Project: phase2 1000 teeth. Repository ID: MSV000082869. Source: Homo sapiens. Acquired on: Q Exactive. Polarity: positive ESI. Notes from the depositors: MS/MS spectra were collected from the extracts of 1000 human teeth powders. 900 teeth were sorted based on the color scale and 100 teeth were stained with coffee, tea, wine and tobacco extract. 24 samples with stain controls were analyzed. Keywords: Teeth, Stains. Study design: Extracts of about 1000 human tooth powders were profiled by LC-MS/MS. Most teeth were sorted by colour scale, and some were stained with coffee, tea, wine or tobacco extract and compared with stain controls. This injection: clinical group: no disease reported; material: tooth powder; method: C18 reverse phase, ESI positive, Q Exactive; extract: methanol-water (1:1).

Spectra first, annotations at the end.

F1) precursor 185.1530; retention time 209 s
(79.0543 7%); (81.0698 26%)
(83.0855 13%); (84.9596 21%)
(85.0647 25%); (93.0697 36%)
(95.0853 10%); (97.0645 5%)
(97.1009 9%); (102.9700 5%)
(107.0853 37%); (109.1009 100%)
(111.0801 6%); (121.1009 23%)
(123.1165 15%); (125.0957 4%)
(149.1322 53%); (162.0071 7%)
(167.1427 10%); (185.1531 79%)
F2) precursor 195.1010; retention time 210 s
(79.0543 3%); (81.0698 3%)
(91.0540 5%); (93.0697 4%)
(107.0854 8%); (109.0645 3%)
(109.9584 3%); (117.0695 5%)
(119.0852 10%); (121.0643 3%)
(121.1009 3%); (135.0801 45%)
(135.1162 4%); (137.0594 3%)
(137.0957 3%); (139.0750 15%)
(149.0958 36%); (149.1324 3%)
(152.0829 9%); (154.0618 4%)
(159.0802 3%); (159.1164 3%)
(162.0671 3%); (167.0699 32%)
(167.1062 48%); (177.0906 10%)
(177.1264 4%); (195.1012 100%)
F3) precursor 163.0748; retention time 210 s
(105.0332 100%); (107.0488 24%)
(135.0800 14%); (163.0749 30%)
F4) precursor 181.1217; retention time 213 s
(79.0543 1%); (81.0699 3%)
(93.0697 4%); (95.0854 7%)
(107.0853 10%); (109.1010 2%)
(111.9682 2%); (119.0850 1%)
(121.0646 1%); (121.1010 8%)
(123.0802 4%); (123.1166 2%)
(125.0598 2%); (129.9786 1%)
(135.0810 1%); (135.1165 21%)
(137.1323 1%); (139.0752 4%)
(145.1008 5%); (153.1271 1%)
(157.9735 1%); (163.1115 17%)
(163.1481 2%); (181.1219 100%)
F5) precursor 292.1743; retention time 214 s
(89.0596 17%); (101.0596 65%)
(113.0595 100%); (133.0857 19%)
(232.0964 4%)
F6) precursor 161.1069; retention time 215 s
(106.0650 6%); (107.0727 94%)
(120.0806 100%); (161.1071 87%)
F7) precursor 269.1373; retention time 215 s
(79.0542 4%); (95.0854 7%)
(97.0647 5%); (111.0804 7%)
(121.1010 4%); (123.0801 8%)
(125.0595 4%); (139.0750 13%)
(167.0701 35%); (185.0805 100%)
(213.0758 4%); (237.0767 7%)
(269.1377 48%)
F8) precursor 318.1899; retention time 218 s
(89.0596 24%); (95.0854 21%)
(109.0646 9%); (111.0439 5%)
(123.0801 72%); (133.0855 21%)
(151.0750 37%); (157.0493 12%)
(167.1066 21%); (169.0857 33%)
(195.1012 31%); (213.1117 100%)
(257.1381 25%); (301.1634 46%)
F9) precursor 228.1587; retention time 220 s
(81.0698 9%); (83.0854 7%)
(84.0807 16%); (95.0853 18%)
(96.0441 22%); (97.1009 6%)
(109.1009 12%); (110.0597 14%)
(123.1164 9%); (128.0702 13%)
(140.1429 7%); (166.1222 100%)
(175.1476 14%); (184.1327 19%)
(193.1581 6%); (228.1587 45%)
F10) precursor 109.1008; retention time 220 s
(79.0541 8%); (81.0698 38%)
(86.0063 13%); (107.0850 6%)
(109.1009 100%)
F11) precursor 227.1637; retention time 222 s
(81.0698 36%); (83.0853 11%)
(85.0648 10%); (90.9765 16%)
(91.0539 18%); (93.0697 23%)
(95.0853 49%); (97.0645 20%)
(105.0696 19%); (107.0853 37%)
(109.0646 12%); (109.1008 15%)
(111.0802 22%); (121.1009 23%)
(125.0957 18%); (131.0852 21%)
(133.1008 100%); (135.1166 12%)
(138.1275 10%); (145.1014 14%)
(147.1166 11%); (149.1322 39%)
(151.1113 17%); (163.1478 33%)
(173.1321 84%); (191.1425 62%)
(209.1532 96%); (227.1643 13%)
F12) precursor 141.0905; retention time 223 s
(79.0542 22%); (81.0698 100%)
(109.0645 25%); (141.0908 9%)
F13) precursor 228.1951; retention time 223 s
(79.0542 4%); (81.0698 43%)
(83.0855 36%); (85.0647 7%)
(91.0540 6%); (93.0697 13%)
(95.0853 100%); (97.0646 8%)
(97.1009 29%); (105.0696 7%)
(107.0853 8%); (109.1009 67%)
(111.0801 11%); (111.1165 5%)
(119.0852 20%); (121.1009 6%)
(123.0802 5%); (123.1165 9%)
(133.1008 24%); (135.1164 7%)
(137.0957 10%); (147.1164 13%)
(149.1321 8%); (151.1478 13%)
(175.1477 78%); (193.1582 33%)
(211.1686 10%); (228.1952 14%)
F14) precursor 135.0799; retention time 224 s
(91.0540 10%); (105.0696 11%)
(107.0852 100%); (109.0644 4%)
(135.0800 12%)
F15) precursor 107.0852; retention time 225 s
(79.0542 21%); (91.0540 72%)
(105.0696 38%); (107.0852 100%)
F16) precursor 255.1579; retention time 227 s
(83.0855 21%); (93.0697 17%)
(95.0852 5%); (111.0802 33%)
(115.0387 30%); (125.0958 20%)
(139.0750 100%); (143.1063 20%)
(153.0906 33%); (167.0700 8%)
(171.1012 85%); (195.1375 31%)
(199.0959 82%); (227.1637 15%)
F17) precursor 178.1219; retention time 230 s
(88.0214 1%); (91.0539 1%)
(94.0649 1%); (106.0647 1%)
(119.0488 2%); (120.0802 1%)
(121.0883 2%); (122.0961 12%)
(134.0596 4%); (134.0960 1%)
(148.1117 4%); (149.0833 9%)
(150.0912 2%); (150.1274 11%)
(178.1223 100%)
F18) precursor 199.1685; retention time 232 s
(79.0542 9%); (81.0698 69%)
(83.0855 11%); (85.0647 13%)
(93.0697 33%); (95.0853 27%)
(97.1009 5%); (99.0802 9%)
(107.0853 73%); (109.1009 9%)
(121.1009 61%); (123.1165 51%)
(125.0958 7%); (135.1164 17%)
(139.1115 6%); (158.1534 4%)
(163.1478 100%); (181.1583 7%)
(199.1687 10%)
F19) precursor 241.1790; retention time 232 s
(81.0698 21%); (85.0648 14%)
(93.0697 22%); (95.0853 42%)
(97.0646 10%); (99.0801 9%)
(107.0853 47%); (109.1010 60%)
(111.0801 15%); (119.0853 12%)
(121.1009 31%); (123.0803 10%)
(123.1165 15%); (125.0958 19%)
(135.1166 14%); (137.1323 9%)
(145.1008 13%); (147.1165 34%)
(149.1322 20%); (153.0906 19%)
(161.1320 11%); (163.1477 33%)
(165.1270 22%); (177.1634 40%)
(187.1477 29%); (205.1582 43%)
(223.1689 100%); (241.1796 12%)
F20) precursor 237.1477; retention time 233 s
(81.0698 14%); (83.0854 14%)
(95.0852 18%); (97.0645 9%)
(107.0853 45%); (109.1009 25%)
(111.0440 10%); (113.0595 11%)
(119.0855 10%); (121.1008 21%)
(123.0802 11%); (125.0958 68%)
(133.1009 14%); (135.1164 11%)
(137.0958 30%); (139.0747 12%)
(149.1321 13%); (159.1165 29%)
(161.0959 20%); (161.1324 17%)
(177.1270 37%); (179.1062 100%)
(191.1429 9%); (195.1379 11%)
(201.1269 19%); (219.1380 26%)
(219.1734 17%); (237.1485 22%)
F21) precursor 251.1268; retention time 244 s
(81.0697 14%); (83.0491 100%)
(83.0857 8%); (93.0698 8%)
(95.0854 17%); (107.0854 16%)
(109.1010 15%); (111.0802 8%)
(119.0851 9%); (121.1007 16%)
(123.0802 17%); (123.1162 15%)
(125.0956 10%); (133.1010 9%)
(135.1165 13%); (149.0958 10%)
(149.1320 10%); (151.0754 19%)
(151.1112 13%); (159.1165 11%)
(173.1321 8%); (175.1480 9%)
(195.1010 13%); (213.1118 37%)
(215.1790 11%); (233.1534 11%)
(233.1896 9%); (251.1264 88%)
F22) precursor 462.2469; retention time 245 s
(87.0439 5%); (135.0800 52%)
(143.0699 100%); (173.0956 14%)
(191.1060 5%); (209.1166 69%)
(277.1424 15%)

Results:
F1 (185.1530): Likely formula C11H20O2 ([M+H]+, ion C11H21O2+).
Peak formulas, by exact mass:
  185.1531 = C11H21O2+ precursor
  167.1427 = C11H19O+ (loss of H2O)
  149.1322 = C11H17+ (loss of 2 H2O)
  125.0957 = C8H13O+ (loss of C3H8O)
  123.1165 = C9H15+ (loss of C2H6O2)
  121.1009 = C9H13+ (loss of C2H8O2)
  111.0801 = C7H11O+ (loss of C4H10O)
  109.1009 = C8H13+ (loss of C3H8O2)
  107.0853 = C8H11+ (loss of C3H10O2)
  97.1009 = C7H13+ (loss of C4H8O2)
  97.0645 = C6H9O+ (loss of C5H12O)
  95.0853 = C7H11+ (loss of C4H10O2)
  93.0697 = C7H9+ (loss of C4H12O2)
  85.0647 = C5H9O+
  83.0855 = C6H11+
  81.0698 = C6H9+
  79.0543 = C6H7+
F2 (195.1010): Likely formula C11H14O3 ([M+H]+, ion C11H15O3+).
Peak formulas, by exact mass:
  195.1012 = C11H15O3+ precursor
  177.0906 = C11H13O2+ (loss of H2O)
  167.1062 = C10H15O2+ (loss of CO)
  167.0699 = C9H11O3+ (loss of C2H4)
  159.0802 = C11H11O+ (loss of 2 H2O)
  152.0829 = C9H12O2+•
  149.0958 = C10H13O+ (loss of CH2O2)
  139.0750 = C8H11O2+ (loss of C3H4O)
  137.0957 = C9H13O+ (loss of C2H2O2)
  137.0594 = C8H9O2+ (loss of C3H6O)
  135.0801 = C9H11O+ (loss of C2H4O2)
  121.1009 = C9H13+ (loss of C2H2O3)
  121.0643 = C8H9O+ (loss of C3H6O2)
  119.0852 = C9H11+ (loss of C2H4O3)
  117.0695 = C9H9+ (loss of C2H6O3)
  109.0645 = C7H9O+ (loss of C4H6O2)
  107.0854 = C8H11+ (loss of C3H4O3)
  93.0697 = C7H9+
  91.0540 = C7H7+
  81.0698 = C6H9+
  79.0543 = C6H7+
F3 (163.0748): The ion is C10H11O2+.
Peak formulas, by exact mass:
  163.0749 = C10H11O2+ precursor
  135.0800 = C9H11O+ (loss of CO)
  107.0488 = C7H7O+ (loss of C3H4O)
  105.0332 = C7H5O+ (loss of C3H6O)
F4 (181.1217): Dihydroactinidiolide, C11H16O2, [M+H]+, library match (level 2). SMILES C12=CC(=O)OC1(C)CCCC2(C)C. Belongs to Benzofurans.
Peak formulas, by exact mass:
  181.1219 = C11H17O2+ precursor
  163.1115 = C11H15O+ (loss of H2O)
  153.1271 = C10H17O+ (loss of CO)
  145.1008 = C11H13+ (loss of 2 H2O)
  139.0752 = C8H11O2+ (loss of C3H6)
  137.1323 = C10H17+ (loss of CO2)
  135.1165 = C10H15+ (loss of CH2O2)
  125.0598 = C7H9O2+ (loss of C4H8)
  123.0802 = C8H11O+ (loss of C3H6O)
  121.1010 = C9H13+ (loss of C2H4O2)
  121.0646 = C8H9O+ (loss of C3H8O)
  119.0850 = C9H11+ (loss of C2H6O2)
  109.1010 = C8H13+ (loss of C3H4O2)
  107.0853 = C8H11+ (loss of C3H6O2)
  95.0854 = C7H11+ (loss of C4H6O2)
  93.0697 = C7H9+ (loss of C4H8O2)
  81.0699 = C6H9+
  79.0543 = C6H7+
F5 (292.1743): Best ion formula, uncertain: C13H26NO6+.
Peak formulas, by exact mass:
  133.0857 = C6H13O3+
  113.0595 = C6H9O2+
  101.0596 = C5H9O2+
  89.0596 = C4H9O2+
F6 (161.1069): The ion is C10H13N2+. Class: Organonitrogen compounds.
Peak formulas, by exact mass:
  161.1071 = C10H13N2+ precursor
  120.0806 = C8H10N+ (loss of C2H3N)
  107.0727 = C7H9N+•
  106.0650 = C7H8N+ (loss of C3H5N)
F7 (269.1373): The ion is C14H21O5+.
Peak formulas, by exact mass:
  269.1377 = C14H21O5+ precursor
  213.0758 = C10H13O5+ (loss of C4H8)
  185.0805 = C9H13O4+ (loss of C5H8O)
  167.0701 = C9H11O3+
  139.0750 = C8H11O2+
  125.0595 = C7H9O2+
  123.0801 = C8H11O+
  121.1010 = C9H13+
  111.0804 = C7H11O+
  97.0647 = C6H9O+
  95.0854 = C7H11+
  79.0542 = C6H7+
F8 (318.1899): Likely formula C15H24O6 ([M+NH4]+, ion C15H28NO6+).
Peak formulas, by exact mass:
  301.1634 = C15H25O6+ (loss of NH3)
  257.1381 = C13H21O5+ (loss of C2H7NO)
  213.1117 = C11H17O4+
  169.0857 = C9H13O3+
  167.1066 = C10H15O2+
  157.0493 = C7H9O4+
  151.0750 = C9H11O2+
  133.0855 = C6H13O3+
  123.0801 = C8H11O+
  111.0439 = C6H7O2+
  109.0646 = C7H9O+
  95.0854 = C7H11+
  89.0596 = C4H9O2+
F9 (228.1587): Likely formula C12H21NO3 ([M+H]+, ion C12H22NO3+).
Peak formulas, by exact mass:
  228.1587 = C12H22NO3+ precursor
  184.1327 = C10H18NO2+ (loss of C2H4O)
  166.1222 = C10H16NO+ (loss of C2H6O2)
  140.1429 = C9H18N+ (loss of C3H4O3)
  128.0702 = C6H10NO2+
  123.1164 = C9H15+
  110.0597 = C6H8NO+
  109.1009 = C8H13+
  97.1009 = C7H13+
  96.0441 = C5H6NO+
  95.0853 = C7H11+
  84.0807 = C5H10N+
  83.0854 = C6H11+
  81.0698 = C6H9+
F10 (109.1008): The ion is C8H13+.
Peak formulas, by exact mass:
  109.1009 = C8H13+ precursor
  81.0698 = C6H9+ (loss of C2H4)
  79.0541 = C6H7+ (loss of C2H6)
F11 (227.1637): The ion is C13H23O3+.
Peak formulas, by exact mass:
  227.1643 = C13H23O3+ precursor
  209.1532 = C13H21O2+ (loss of H2O)
  191.1425 = C13H19O+ (loss of 2 H2O)
  173.1321 = C13H17+ (loss of 3 H2O)
  163.1478 = C12H19+ (loss of CH2O2 + H2O)
  151.1113 = C10H15O+ (loss of C3H8O2)
  149.1322 = C11H17+ (loss of C2H6O3)
  147.1166 = C11H15+ (loss of C2H8O3)
  145.1014 = C11H13+ (loss of C2H10O3)
  135.1166 = C10H15+ (loss of C3H8O3)
  133.1008 = C10H13+ (loss of C3H10O3)
  131.0852 = C10H11+ (loss of C3H12O3)
  125.0957 = C8H13O+
  121.1009 = C9H13+
  111.0802 = C7H11O+
  109.1008 = C8H13+
  109.0646 = C7H9O+
  107.0853 = C8H11+
  105.0696 = C8H9+
  97.0645 = C6H9O+
  95.0853 = C7H11+
  93.0697 = C7H9+
  91.0539 = C7H7+
  85.0648 = C5H9O+
  83.0853 = C6H11+
  81.0698 = C6H9+
F12 (141.0905): The ion is C8H13O2+.
Peak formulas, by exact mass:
  141.0908 = C8H13O2+ precursor
  109.0645 = C7H9O+ (loss of CH4O)
  81.0698 = C6H9+ (loss of C2H4O2)
  79.0542 = C6H7+ (loss of C2H6O2)
F13 (228.1951): The ion is C13H26NO2+. Class: Fatty Acyls.
Peak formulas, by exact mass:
  228.1952 = C13H26NO2+ precursor
  211.1686 = C13H23O2+ (loss of NH3)
  193.1582 = C13H21O+ (loss of H2O + NH3)
  175.1477 = C13H19+ (loss of 2 H2O + NH3)
  151.1478 = C11H19+ (loss of C2H7NO2)
  149.1321 = C11H17+ (loss of C2H9NO2)
  147.1164 = C11H15+ (loss of C2H11NO2)
  135.1164 = C10H15+ (loss of C3H11NO2)
  133.1008 = C10H13+ (loss of C3H13NO2)
  123.1165 = C9H15+
  123.0802 = C8H11O+
  121.1009 = C9H13+
  119.0852 = C9H11+
  111.1165 = C8H15+
  111.0801 = C7H11O+
  109.1009 = C8H13+
  107.0853 = C8H11+
  105.0696 = C8H9+
  97.1009 = C7H13+
  97.0646 = C6H9O+
  95.0853 = C7H11+
  93.0697 = C7H9+
  91.0540 = C7H7+
  85.0647 = C5H9O+
  83.0855 = C6H11+
  81.0698 = C6H9+
  79.0542 = C6H7+
F14 (135.0799): The ion is C9H11O+. Class: Benzene and substituted derivatives.
Peak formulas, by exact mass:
  135.0800 = C9H11O+ precursor
  109.0644 = C7H9O+ (loss of C2H2)
  107.0852 = C8H11+ (loss of CO)
  105.0696 = C8H9+ (loss of CH2O)
  91.0540 = C7H7+ (loss of C2H4O)
F15 (107.0852): The ion is C8H11+.
Peak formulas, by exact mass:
  107.0852 = C8H11+ precursor
  91.0540 = C7H7+ (loss of CH4)
  79.0542 = C6H7+ (loss of C2H4)
F16 (255.1579): The ion is C14H23O4+.
Peak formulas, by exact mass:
  227.1637 = C13H23O3+ (loss of CO)
  199.0959 = C10H15O4+ (loss of C4H8)
  195.1375 = C12H19O2+ (loss of C2H4O2)
  171.1012 = C9H15O3+ (loss of C5H8O)
  167.0700 = C9H11O3+ (loss of C5H12O)
  153.0906 = C9H13O2+
  143.1063 = C8H15O2+
  139.0750 = C8H11O2+
  125.0958 = C8H13O+
  115.0387 = C5H7O3+
  111.0802 = C7H11O+
  95.0852 = C7H11+
  93.0697 = C7H9+
  83.0855 = C6H11+
F17 (178.1219): Putatively 4-(Diethylamino)benzaldehyde (C11H15NO, [M+H]+): CCN(CC)c1ccc(C=O)cc1. Belongs to Benzene and substituted derivatives.
Peak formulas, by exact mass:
  178.1223 = C11H16NO+ precursor
  150.1274 = C10H16N+ (loss of CO)
  150.0912 = C9H12NO+ (loss of C2H4)
  149.0833 = C9H11NO+•
  148.1117 = C10H14N+ (loss of CH2O)
  134.0960 = C9H12N+ (loss of C2H4O)
  134.0596 = C8H8NO+ (loss of C3H8)
  122.0961 = C8H12N+ (loss of C3H4O)
  121.0883 = C8H11N+•
  106.0647 = C7H8N+ (loss of C4H8O)
  94.0649 = C6H8N+ (loss of C5H8O)
F18 (199.1685): Likely formula C12H22O2 ([M+H]+, ion C12H23O2+).
Peak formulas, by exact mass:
  199.1687 = C12H23O2+ precursor
  181.1583 = C12H21O+ (loss of H2O)
  163.1478 = C12H19+ (loss of 2 H2O)
  139.1115 = C9H15O+ (loss of C3H8O)
  135.1164 = C10H15+ (loss of C2H8O2)
  125.0958 = C8H13O+ (loss of C4H10O)
  123.1165 = C9H15+ (loss of C3H8O2)
  121.1009 = C9H13+ (loss of C3H10O2)
  109.1009 = C8H13+ (loss of C4H10O2)
  107.0853 = C8H11+ (loss of C4H12O2)
  99.0802 = C6H11O+
  97.1009 = C7H13+
  95.0853 = C7H11+
  93.0697 = C7H9+
  85.0647 = C5H9O+
  83.0855 = C6H11+
  81.0698 = C6H9+
  79.0542 = C6H7+
F19 (241.1790): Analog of FA 18:2;O; mass difference -56.0626, -C4H8. Likely C14H24O3, observed as [M+H]+. Likely change: C4H8 fewer (shorter chain). Treat the relationship as a lead only.
Peak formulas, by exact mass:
  241.1796 = C14H25O3+ precursor
  223.1689 = C14H23O2+ (loss of H2O)
  205.1582 = C14H21O+ (loss of 2 H2O)
  187.1477 = C14H19+ (loss of 3 H2O)
  177.1634 = C13H21+ (loss of CH2O2 + H2O)
  165.1270 = C11H17O+ (loss of C3H8O2)
  163.1477 = C12H19+ (loss of C2H6O3)
  161.1320 = C12H17+ (loss of C2H8O3)
  153.0906 = C9H13O2+ (loss of C5H12O)
  149.1322 = C11H17+ (loss of C3H8O3)
  147.1165 = C11H15+ (loss of C3H10O3)
  145.1008 = C11H13+ (loss of C3H12O3)
  137.1323 = C10H17+
  135.1166 = C10H15+
  125.0958 = C8H13O+
  123.1165 = C9H15+
  123.0803 = C8H11O+
  121.1009 = C9H13+
  119.0853 = C9H11+
  111.0801 = C7H11O+
  109.1010 = C8H13+
  107.0853 = C8H11+
  99.0801 = C6H11O+
  97.0646 = C6H9O+
  95.0853 = C7H11+
  93.0697 = C7H9+
  81.0698 = C6H9+
F20 (237.1477): Likely formula C14H20O3 ([M+H]+, ion C14H21O3+).
Peak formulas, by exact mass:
  237.1485 = C14H21O3+ precursor
  219.1380 = C14H19O2+ (loss of H2O)
  201.1269 = C14H17O+ (loss of 2 H2O)
  195.1379 = C12H19O2+ (loss of C2H2O)
  191.1429 = C13H19O+ (loss of CH2O2)
  179.1062 = C11H15O2+ (loss of C3H6O)
  177.1270 = C12H17O+ (loss of C2H4O2)
  161.1324 = C12H17+ (loss of C2H4O3)
  161.0959 = C11H13O+ (loss of C3H8O2)
  159.1165 = C12H15+ (loss of C2H6O3)
  149.1321 = C11H17+ (loss of C3H4O3)
  139.0747 = C8H11O2+ (loss of C6H10O)
  137.0958 = C9H13O+
  135.1164 = C10H15+
  133.1009 = C10H13+
  125.0958 = C8H13O+
  123.0802 = C8H11O+
  121.1008 = C9H13+
  119.0855 = C9H11+
  113.0595 = C6H9O2+
  111.0440 = C6H7O2+
  109.1009 = C8H13+
  107.0853 = C8H11+
  97.0645 = C6H9O+
  95.0852 = C7H11+
  83.0854 = C6H11+
  81.0698 = C6H9+
Possible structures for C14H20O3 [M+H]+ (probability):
  CC(=O)C=C(C)C12OOC(C=C1C)CC2(C)C 0.34
  CC(=O)C=C(C)C12OC1(C)C1OC1CC2(C)C 0.06
  CC(=O)CCCC(C)=CC1CC(C)=CC(=O)O1 0.04
  none of these 0.56
F21 (251.1268): The ion is C14H19O4+.
Peak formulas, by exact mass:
  251.1264 = C14H19O4+ precursor
  213.1118 = C11H17O4+ (loss of C3H2)
  195.1010 = C11H15O3+ (loss of C3H4O)
  173.1321 = C13H17+ (loss of CH2O4)
  159.1165 = C12H15+ (loss of C2H4O4)
  151.1112 = C10H15O+
  151.0754 = C9H11O2+
  149.1320 = C11H17+
  149.0958 = C10H13O+
  135.1165 = C10H15+
  133.1010 = C10H13+
  125.0956 = C8H13O+
  123.1162 = C9H15+
  123.0802 = C8H11O+
  121.1007 = C9H13+
  119.0851 = C9H11+
  111.0802 = C7H11O+
  109.1010 = C8H13+
  107.0854 = C8H11+
  95.0854 = C7H11+
  93.0698 = C7H9+
  83.0857 = C6H11+
  83.0491 = C5H7O+
  81.0697 = C6H9+
F22 (462.2469): Likely formula C25H32O7 ([M+NH4]+, ion C25H36NO7+). Class: Benzene and substituted derivatives.
Peak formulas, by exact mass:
  277.1424 = C16H21O4+
  209.1166 = C12H17O3+
  191.1060 = C12H15O2+
  173.0956 = C12H13O+
  143.0699 = C7H11O3+
  135.0800 = C9H11O+
  87.0439 = C4H7O2+
Possible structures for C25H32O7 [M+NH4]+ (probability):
  C=C(C)C(=O)OCC(O)COc1ccc(C(C)(C)c2ccc(OCC(O)CO)cc2)cc1 (in silico) 0.23
  none of these 0.77
